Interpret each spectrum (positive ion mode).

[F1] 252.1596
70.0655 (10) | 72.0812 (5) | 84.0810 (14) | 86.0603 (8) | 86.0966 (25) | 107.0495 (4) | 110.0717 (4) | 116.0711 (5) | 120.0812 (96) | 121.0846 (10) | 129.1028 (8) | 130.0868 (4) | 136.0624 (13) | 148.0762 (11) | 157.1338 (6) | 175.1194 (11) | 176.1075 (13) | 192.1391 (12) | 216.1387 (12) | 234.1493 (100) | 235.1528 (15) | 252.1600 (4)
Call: Likely formula C14H21NO3 ([M+H]+, ion C14H22NO3+). Estimated probability 0.82. It comes off at 1.9 min.

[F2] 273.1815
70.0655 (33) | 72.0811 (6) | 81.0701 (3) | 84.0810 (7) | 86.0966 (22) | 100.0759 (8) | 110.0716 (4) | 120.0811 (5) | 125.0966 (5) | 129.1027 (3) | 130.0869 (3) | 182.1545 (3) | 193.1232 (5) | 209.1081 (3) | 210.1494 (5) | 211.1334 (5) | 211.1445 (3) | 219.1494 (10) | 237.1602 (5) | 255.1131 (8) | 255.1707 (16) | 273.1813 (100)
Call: Ion formula probably C13H25N2O4+. Estimated probability 0.78. It comes off at 2.0 min.

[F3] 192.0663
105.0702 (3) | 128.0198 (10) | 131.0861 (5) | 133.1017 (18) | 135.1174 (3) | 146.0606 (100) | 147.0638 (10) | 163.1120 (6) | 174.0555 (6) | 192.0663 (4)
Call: Likely formula C10H9NO3 ([M+H]+, ion C10H10NO3+). Estimated probability 0.98. It comes off at 2.2 min.
Structure candidates for C10H9NO3 [M+H]+, most likely first: 0.43 5-hydroxyindole-3-acetic acid, O=C(O)Cc1c[nH]c2ccc(O)cc12 | 0.12 (2-oxo-2,3-dihydro-1H-indol-3-yl)acetic acid, O=C(O)CC1C(O)=Nc2ccccc21 | 0.45 other

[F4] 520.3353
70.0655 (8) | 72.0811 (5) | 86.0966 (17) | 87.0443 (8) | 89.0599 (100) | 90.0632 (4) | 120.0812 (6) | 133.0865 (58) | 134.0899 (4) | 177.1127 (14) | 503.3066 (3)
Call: Ion formula C22H50NO12+; adduct and structure open. Likely class: Organooxygen compounds. Estimated probability 0.98. It comes off at 2.3 min.

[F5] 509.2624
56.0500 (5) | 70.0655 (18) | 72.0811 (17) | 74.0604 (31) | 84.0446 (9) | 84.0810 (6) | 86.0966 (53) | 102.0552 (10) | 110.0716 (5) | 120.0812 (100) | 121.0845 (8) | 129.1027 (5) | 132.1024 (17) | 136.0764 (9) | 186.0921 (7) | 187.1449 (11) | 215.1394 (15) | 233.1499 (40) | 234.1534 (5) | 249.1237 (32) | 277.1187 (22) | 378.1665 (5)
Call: Likely formula C24H36N4O8 ([M+H]+, ion C24H37N4O8+). Estimated probability 0.95. It comes off at 2.3 min.

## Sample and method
Organism or sample type: Mus musculus
MS platform: Q-Exactive
Study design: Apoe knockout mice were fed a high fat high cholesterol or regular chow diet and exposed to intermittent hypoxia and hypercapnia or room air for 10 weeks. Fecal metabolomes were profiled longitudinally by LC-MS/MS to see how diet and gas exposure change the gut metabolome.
Material: feces
Genotype: Apoe knockout
Project: ApoEKO IHC mousegut
MassIVE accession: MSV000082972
